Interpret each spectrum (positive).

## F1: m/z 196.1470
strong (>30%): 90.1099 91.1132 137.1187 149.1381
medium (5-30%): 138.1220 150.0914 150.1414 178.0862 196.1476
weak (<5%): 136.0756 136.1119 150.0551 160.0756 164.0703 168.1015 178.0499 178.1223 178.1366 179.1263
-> Unknown. It comes off at 115 s.

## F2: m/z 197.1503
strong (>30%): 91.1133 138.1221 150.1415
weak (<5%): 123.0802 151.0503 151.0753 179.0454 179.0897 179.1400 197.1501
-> Unassigned. It comes off at 115 s.

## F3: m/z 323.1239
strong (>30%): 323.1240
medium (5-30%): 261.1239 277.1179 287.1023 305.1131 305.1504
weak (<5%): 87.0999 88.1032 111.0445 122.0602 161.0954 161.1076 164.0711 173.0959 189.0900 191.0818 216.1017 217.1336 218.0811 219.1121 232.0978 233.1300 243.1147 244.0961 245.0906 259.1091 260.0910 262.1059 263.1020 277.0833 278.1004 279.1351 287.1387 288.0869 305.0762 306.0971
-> The ion is C15H19N2O6+. Confidence 0.99. It comes off at 112 s.
Annotated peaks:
  111.0445 C6H7O2+
  122.0602 C7H8NO+
  161.0954 C11H13O+
  161.1076 C10H13N2+
  164.0711 C9H10NO2+
  173.0959 C12H13O+
  191.0818 C10H11N2O2+
  216.1017 C13H14NO2+
  217.1336 C13H17N2O+
  218.0811 C12H12NO3+
  219.1121 C12H15N2O2+
  232.0978 C13H14NO3+ (C2H5NO3 lost)
  244.0961 C14H14NO3+ (CH5NO3 lost)
  260.0910 C14H14NO4+ (CH5NO2 lost)
  261.1239 C14H17N2O3+ (CH2O3 lost)
  263.1020 C13H15N2O4+ (C2H4O2 lost)
  277.1179 C14H17N2O4+ (CH2O2 lost)
  279.1351 C14H19N2O4+ (CO2 lost)
  287.1023 C15H15N2O4+ (2 H2O lost)
  288.0869 C15H14NO5+ (H2O + NH3 lost)
  305.1131 C15H17N2O5+ (H2O lost)
  306.0971 C15H16NO6+ (NH3 lost)
  323.1240 precursor

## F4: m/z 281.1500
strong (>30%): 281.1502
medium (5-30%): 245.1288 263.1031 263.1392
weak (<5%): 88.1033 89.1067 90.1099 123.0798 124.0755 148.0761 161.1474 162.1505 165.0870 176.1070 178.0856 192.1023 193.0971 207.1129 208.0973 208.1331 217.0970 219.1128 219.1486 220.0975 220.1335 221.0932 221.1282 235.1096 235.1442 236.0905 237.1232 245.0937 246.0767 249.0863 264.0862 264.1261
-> The ion is C14H21N2O4+. Confidence 0.99. It comes off at 117 s.
Structure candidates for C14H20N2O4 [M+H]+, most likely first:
  NCCCC(NC(Cc1ccccc1)C(=O)O)C(=O)O, p=0.15
  2,5-bis(propylamino)terephthalic acid, CCCNc1cc(C(=O)O)c(NCCC)cc1C(=O)O, p=0.09
  none of these, p=0.76
Annotated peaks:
  89.1067 C4H13N2+
  124.0755 C7H10NO+
  165.0870 C5H13N2O4+
  192.1023 C11H14NO2+ (C3H7NO2 lost)
  193.0971 C10H13N2O2+ (C4H8O2 lost)
  207.1129 C11H15N2O2+ (C3H6O2 lost)
  208.1331 C12H18NO2+ (C2H3NO2 lost)
  217.0970 C12H13N2O2+ (C2H8O2 lost)
  219.1128 C12H15N2O2+ (C2H6O2 lost)
  219.1486 C13H19N2O+ (CH2O3 lost)
  220.0975 C12H14NO3+ (C2H7NO lost)
  220.1335 C13H18NO2+ (CH3NO2 lost)
  221.1282 C12H17N2O2+ (C2H4O2 lost)
  235.1442 C13H19N2O2+ (CH2O2 lost)
  237.1232 C12H17N2O3+ (C2H4O lost)
  245.1288 C14H17N2O2+ (2 H2O lost)
  263.1392 C14H19N2O3+ (H2O lost)
  281.1502 precursor

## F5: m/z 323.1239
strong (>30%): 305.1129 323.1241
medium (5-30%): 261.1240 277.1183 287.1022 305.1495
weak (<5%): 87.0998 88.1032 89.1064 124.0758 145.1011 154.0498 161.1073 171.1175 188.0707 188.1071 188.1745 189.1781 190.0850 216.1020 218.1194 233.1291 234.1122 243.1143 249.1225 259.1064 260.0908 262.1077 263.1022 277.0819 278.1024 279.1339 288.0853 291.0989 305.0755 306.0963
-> The ion is C15H19N2O6+. Confidence 0.99. It comes off at 100 s.
Annotated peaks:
  124.0758 C7H10NO+
  145.1011 C11H13+
  154.0498 C7H8NO3+
  161.1073 C10H13N2+
  171.1175 C13H15+
  188.0707 C11H10NO2+
  188.1071 C12H14NO+
  216.1020 C13H14NO2+
  233.1291 C13H17N2O2+ (C2H2O4 lost)
  234.1122 C13H16NO3+ (C2H3NO3 lost)
  261.1240 C14H17N2O3+ (CH2O3 lost)
  262.1077 C14H16NO4+ (CH3NO2 lost)
  263.1022 C13H15N2O4+ (C2H4O2 lost)
  277.0819 C13H13N2O5+ (C2H6O lost)
  277.1183 C14H17N2O4+ (CH2O2 lost)
  278.1024 C14H16NO5+ (CH3NO lost)
  279.1339 C14H19N2O4+ (CO2 lost)
  287.1022 C15H15N2O4+ (2 H2O lost)
  305.1129 C15H17N2O5+ (H2O lost)
  323.1241 precursor

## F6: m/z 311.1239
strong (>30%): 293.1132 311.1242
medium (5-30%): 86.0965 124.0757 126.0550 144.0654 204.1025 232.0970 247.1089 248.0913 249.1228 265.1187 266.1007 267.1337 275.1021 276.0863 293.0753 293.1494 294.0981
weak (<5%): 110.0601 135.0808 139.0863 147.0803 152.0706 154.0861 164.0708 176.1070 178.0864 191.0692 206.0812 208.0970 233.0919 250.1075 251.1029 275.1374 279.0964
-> C14H19N2O6+; most likely C14H18N2O6 as [M+H]+. No structure assigned. Likely class: Carboxylic acids and derivatives. Confidence 0.75. It comes off at 98 s.
Annotated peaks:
  86.0965 C5H12N+
  110.0601 C6H8NO+
  124.0757 C7H10NO+
  126.0550 C6H8NO2+
  135.0808 C9H11O+
  139.0863 C7H11N2O+
  144.0654 C6H10NO3+
  147.0803 C10H11O+
  152.0706 C8H10NO2+
  154.0861 C8H12NO2+
  164.0708 C9H10NO2+
  176.1070 C11H14NO+
  178.0864 C10H12NO2+
  204.1025 C12H14NO2+
  206.0812 C11H12NO3+
  208.0970 C11H14NO3+
  232.0970 C13H14NO3+ (CH5NO3 lost)
  233.0919 C12H13N2O3+ (C2H6O3 lost)
  248.0913 C13H14NO4+ (CH5NO2 lost)
  249.1228 C13H17N2O3+ (CH2O3 lost)
  250.1075 C13H16NO4+ (CH3NO2 lost)
  251.1029 C12H15N2O4+ (C2H4O2 lost)
  265.1187 C13H17N2O4+ (CH2O2 lost)
  267.1337 C13H19N2O4+ (CO2 lost)
  275.1021 C14H15N2O4+ (2 H2O lost)
  276.0863 C14H14NO5+ (H2O + NH3 lost)
  293.1132 C14H17N2O5+ (H2O lost)
  294.0981 C14H16NO6+ (NH3 lost)
  311.1242 precursor

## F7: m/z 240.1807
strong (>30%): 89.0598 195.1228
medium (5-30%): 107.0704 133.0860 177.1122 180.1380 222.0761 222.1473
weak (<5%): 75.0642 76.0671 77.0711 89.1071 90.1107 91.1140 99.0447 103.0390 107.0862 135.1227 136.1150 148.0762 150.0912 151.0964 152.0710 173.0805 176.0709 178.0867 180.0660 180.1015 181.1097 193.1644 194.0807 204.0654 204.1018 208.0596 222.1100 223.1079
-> C10H26NO5+; most likely C10H22O5 as [M+NH4]+. No structure assigned. Likely class: Organooxygen compounds. Confidence 0.92. It comes off at 109 s.
Structure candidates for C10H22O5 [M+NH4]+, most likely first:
  3,6,9,12-Tetraoxatetradecan-1-ol, CCOCCOCCOCCOCCO, p=0.43
  none of these, p=0.57
Annotated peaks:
  89.0598 C4H9O2+
  103.0390 C4H7O3+
  107.0704 C4H11O3+
  151.0964 C6H15O4+ (C4H11NO lost)
  177.1122 C8H17O4+ (C2H9NO lost)
  195.1228 C8H19O5+ (C2H7N lost)

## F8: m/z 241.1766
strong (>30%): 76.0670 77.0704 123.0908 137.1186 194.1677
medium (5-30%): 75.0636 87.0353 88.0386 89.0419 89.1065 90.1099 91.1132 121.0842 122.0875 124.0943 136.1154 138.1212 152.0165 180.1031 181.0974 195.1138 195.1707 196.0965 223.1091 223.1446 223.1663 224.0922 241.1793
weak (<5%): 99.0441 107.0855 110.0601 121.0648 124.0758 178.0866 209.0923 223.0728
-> Unknown. It comes off at 116 s.

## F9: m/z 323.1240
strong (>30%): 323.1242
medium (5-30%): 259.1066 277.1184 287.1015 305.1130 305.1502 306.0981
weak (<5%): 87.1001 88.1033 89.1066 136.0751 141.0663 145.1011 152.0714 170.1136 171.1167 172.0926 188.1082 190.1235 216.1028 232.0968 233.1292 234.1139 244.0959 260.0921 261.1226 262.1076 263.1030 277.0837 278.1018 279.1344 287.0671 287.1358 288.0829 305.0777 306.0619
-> The ion is C15H19N2O6+. Confidence 1.00. It comes off at 93 s.
Annotated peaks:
  136.0751 C8H10NO+
  141.0663 C6H9N2O2+
  145.1011 C11H13+
  152.0714 C8H10NO2+
  171.1167 C13H15+
  190.1235 C12H16NO+
  216.1028 C13H14NO2+
  232.0968 C13H14NO3+ (C2H5NO3 lost)
  233.1292 C13H17N2O2+ (C2H2O4 lost)
  260.0921 C14H14NO4+ (CH5NO2 lost)
  261.1226 C14H17N2O3+ (CH2O3 lost)
  262.1076 C14H16NO4+ (CH3NO2 lost)
  263.1030 C13H15N2O4+ (C2H4O2 lost)
  277.1184 C14H17N2O4+ (CH2O2 lost)
  278.1018 C14H16NO5+ (CH3NO lost)
  279.1344 C14H19N2O4+ (CO2 lost)
  305.1130 C15H17N2O5+ (H2O lost)
  306.0981 C15H16NO6+ (NH3 lost)
  323.1242 precursor

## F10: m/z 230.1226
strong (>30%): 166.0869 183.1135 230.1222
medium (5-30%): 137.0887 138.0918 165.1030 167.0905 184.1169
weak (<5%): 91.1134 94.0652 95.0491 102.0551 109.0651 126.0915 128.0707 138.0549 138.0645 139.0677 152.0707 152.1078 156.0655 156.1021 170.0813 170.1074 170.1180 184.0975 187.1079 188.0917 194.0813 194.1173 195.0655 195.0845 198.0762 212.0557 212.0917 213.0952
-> Not annotated. It comes off at 108 s.

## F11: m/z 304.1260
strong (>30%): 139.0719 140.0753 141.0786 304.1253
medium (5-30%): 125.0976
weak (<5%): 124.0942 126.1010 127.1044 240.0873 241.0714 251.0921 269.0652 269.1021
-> Unassigned. It comes off at 109 s.

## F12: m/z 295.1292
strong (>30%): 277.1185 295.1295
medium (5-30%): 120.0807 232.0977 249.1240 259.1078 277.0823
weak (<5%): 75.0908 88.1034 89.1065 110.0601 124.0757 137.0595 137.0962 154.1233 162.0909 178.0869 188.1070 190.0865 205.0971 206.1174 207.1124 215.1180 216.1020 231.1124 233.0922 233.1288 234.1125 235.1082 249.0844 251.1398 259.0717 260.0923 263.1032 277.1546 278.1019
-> The ion is C14H19N2O5+. Confidence 1.00. It comes off at 111 s.
Annotated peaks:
  75.0908 C3H11N2+
  89.1065 C4H13N2+
  110.0601 C6H8NO+
  120.0807 C8H10N+
  124.0757 C7H10NO+
  137.0595 C8H9O2+
  137.0962 C9H13O+
  154.1233 C9H16NO+
  162.0909 C10H12NO+
  178.0869 C10H12NO2+
  188.1070 C12H14NO+
  190.0865 C11H12NO2+
  205.0971 C11H13N2O2+ (C3H6O3 lost)
  206.1174 C12H16NO2+ (C2H3NO3 lost)
  207.1124 C11H15N2O2+ (C3H4O3 lost)
  215.1180 C13H15N2O+ (CH4O4 lost)
  216.1020 C13H14NO2+ (CH5NO3 lost)
  231.1124 C13H15N2O2+ (CH2O2 + H2O lost)
  232.0977 C13H14NO3+ (CH5NO2 lost)
  233.0922 C12H13N2O3+ (C2H6O2 lost)
  233.1288 C13H17N2O2+ (CH2O3 lost)
  234.1125 C13H16NO3+ (CH3NO2 lost)
  235.1082 C12H15N2O3+ (C2H4O2 lost)
  249.1240 C13H17N2O3+ (CH2O2 lost)
  251.1398 C13H19N2O3+ (CO2 lost)
  259.1078 C14H15N2O3+ (2 H2O lost)
  260.0923 C14H14NO4+ (H2O + NH3 lost)
  263.1032 C13H15N2O4+ (CH4O lost)
  277.1185 C14H17N2O4+ (H2O lost)
  278.1019 C14H16NO5+ (NH3 lost)
  295.1295 precursor

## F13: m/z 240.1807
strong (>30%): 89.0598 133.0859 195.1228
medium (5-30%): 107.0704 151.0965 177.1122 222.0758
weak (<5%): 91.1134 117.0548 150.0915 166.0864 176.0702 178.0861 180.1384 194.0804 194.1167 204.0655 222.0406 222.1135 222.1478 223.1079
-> C10H26NO5+; most likely C10H22O5 as [M+NH4]+. No structure assigned. Likely class: Organooxygen compounds. Confidence 0.94. It comes off at 97 s.
Structure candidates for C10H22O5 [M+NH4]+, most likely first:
  3,6,9,12-Tetraoxatetradecan-1-ol, CCOCCOCCOCCOCCO, p=0.43
  none of these, p=0.57
Annotated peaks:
  89.0598 C4H9O2+
  107.0704 C4H11O3+
  151.0965 C6H15O4+ (C4H11NO lost)
  177.1122 C8H17O4+ (C2H9NO lost)
  195.1228 C8H19O5+ (C2H7N lost)

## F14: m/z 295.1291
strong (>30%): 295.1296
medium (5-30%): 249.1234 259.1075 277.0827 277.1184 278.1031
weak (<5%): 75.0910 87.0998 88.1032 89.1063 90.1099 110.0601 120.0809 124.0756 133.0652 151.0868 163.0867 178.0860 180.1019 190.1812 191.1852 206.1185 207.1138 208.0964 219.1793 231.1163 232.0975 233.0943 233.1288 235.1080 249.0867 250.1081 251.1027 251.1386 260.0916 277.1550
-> The ion is C14H19N2O5+. Confidence 0.95. It comes off at 99 s.
Annotated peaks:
  75.0910 C3H11N2+
  110.0601 C6H8NO+
  120.0809 C8H10N+
  124.0756 C7H10NO+
  133.0652 C9H9O+
  151.0868 C8H11N2O+
  163.0867 C9H11N2O+
  178.0860 C10H12NO2+
  180.1019 C10H14NO2+
  206.1185 C12H16NO2+ (C2H3NO3 lost)
  207.1138 C11H15N2O2+ (C3H4O3 lost)
  208.0964 C11H14NO3+ (C3H5NO2 lost)
  232.0975 C13H14NO3+ (CH5NO2 lost)
  233.1288 C13H17N2O2+ (CH2O3 lost)
  235.1080 C12H15N2O3+ (C2H4O2 lost)
  249.0867 C12H13N2O4+ (C2H6O lost)
  249.1234 C13H17N2O3+ (CH2O2 lost)
  250.1081 C13H16NO4+ (CH3NO lost)
  251.1027 C12H15N2O4+ (C2H4O lost)
  251.1386 C13H19N2O3+ (CO2 lost)
  259.1075 C14H15N2O3+ (2 H2O lost)
  260.0916 C14H14NO4+ (H2O + NH3 lost)
  277.1184 C14H17N2O4+ (H2O lost)
  278.1031 C14H16NO5+ (NH3 lost)
  295.1296 precursor

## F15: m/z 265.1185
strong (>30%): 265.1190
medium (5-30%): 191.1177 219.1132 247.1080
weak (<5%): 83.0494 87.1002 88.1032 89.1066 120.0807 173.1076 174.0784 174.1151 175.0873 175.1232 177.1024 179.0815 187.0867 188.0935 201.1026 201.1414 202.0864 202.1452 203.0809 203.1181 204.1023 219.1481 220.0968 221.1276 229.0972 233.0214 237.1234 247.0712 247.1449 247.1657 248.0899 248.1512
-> The ion is C13H17N2O4+. Confidence 1.00. It comes off at 97 s.
Annotated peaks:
  173.1076 C11H13N2+ (C2H4O4 lost)
  174.1151 C11H14N2+•
  175.0873 C10H11N2O+ (C3H6O3 lost)
  175.1232 C11H15N2+ (C2H2O4 lost)
  177.1024 C10H13N2O+ (C3H4O3 lost)
  179.0815 C9H11N2O2+ (C4H6O2 lost)
  187.0867 C11H11N2O+ (C2H6O3 lost)
  191.1177 C11H15N2O+ (C2H2O3 lost)
  201.1026 C12H13N2O+ (CH2O2 + H2O lost)
  203.1181 C12H15N2O+ (CH2O3 lost)
  219.1132 C12H15N2O2+ (CH2O2 lost)
  220.0968 C12H14NO3+ (CH3NO lost)
  221.1276 C12H17N2O2+ (CO2 lost)
  229.0972 C13H13N2O2+ (2 H2O lost)
  237.1234 C12H17N2O3+ (CO lost)
  247.1080 C13H15N2O3+ (H2O lost)
  265.1190 precursor

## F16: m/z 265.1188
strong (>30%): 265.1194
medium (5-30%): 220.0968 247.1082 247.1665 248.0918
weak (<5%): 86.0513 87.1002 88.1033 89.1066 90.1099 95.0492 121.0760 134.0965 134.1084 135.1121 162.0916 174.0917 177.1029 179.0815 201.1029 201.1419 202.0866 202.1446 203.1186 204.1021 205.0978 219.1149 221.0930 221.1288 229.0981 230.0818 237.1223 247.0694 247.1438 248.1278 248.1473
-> The ion is C13H17N2O4+. Confidence 0.99. It comes off at 116 s.
Annotated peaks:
  95.0492 C6H7O+
  121.0760 C7H9N2+
  134.0965 C9H12N+
  162.0916 C10H12NO+
  174.0917 C11H12NO+ (C2H5NO3 lost)
  177.1029 C10H13N2O+ (C3H4O3 lost)
  179.0815 C9H11N2O2+ (C4H6O2 lost)
  201.1029 C12H13N2O+ (CH2O2 + H2O lost)
  202.0866 C12H12NO2+ (CH5NO2 lost)
  203.1186 C12H15N2O+ (CH2O3 lost)
  204.1021 C12H14NO2+ (CH3NO2 lost)
  205.0978 C11H13N2O2+ (C2H4O2 lost)
  220.0968 C12H14NO3+ (CH3NO lost)
  221.0930 C11H13N2O3+ (C2H4O lost)
  221.1288 C12H17N2O2+ (CO2 lost)
  229.0981 C13H13N2O2+ (2 H2O lost)
  230.0818 C13H12NO3+ (H2O + NH3 lost)
  247.1082 C13H15N2O3+ (H2O lost)
  248.0918 C13H14NO4+ (NH3 lost)
  265.1194 precursor

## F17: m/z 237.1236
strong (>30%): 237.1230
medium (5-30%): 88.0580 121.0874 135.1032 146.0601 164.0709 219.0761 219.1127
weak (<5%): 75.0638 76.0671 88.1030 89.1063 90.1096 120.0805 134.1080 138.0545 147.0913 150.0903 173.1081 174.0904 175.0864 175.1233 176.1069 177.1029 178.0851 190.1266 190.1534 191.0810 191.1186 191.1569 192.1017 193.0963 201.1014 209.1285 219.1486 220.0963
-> The ion is C12H17N2O3+. Confidence 0.99. It comes off at 107 s.
Annotated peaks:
  120.0805 C8H10N+
  138.0545 C7H8NO2+ (C5H9NO lost)
  146.0601 C9H8NO+ (C3H9NO2 lost)
  147.0913 C9H11N2+ (C3H6O3 lost)
  164.0709 C9H10NO2+ (C3H7NO lost)
  173.1081 C11H13N2+ (CH2O2 + H2O lost)
  175.0864 C10H11N2O+ (C2H6O2 lost)
  175.1233 C11H15N2+ (CH2O3 lost)
  176.1069 C11H14NO+ (CH3NO2 lost)
  177.1029 C10H13N2O+ (C2H4O2 lost)
  191.0810 C10H11N2O2+ (C2H6O lost)
  191.1186 C11H15N2O+ (CH2O2 lost)
  192.1017 C11H14NO2+ (CH3NO lost)
  193.0963 C10H13N2O2+ (C2H4O lost)
  201.1014 C12H13N2O+ (2 H2O lost)
  209.1285 C11H17N2O2+ (CO lost)
  219.1127 C12H15N2O2+ (H2O lost)
  220.0963 C12H14NO3+ (NH3 lost)
  237.1230 precursor

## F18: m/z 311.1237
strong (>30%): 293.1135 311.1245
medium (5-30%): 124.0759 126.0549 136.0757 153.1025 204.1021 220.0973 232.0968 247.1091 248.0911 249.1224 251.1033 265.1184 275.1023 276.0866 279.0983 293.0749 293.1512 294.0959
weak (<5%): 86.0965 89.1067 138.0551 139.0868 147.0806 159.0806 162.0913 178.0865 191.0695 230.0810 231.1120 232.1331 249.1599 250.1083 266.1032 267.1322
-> C14H19N2O6+; most likely C14H18N2O6 as [M+H]+. No structure assigned. Confidence 0.71. It comes off at 105 s.
Annotated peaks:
  86.0965 C5H12N+
  89.1067 C4H13N2+
  124.0759 C7H10NO+
  126.0549 C6H8NO2+
  136.0757 C8H10NO+
  138.0551 C7H8NO2+
  139.0868 C7H11N2O+
  147.0806 C10H11O+
  153.1025 C8H13N2O+
  159.0806 C11H11O+
  162.0913 C10H12NO+
  178.0865 C10H12NO2+
  191.0695 C11H11O3+
  204.1021 C12H14NO2+
  220.0973 C12H14NO3+ (C2H5NO3 lost)
  230.0810 C13H12NO3+ (CH7NO3 lost)
  231.1120 C13H15N2O2+ (CH4O4 lost)
  232.0968 C13H14NO3+ (CH5NO3 lost)
  248.0911 C13H14NO4+ (CH5NO2 lost)
  250.1083 C13H16NO4+ (CH3NO2 lost)
  251.1033 C12H15N2O4+ (C2H4O2 lost)
  265.1184 C13H17N2O4+ (CH2O2 lost)
  266.1032 C13H16NO5+ (CH3NO lost)
  275.1023 C14H15N2O4+ (2 H2O lost)
  276.0866 C14H14NO5+ (H2O + NH3 lost)
  279.0983 C13H15N2O5+ (CH4O lost)
  293.1135 C14H17N2O5+ (H2O lost)
  311.1245 precursor

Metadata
Source given for the study: environmental samples
MS platform: Q Exactive
Preparation in this study: Seawater filtered (0.2 um Sterivex), acidified to pH 2, extracted on PPL cartridges, eluted with methanol; analysed by UHPLC-Q Exactive orbitrap LC-MS/MS.
Time: initial
Material: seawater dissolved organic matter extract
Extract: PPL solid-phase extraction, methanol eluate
Setting: dark incubation experiment
Data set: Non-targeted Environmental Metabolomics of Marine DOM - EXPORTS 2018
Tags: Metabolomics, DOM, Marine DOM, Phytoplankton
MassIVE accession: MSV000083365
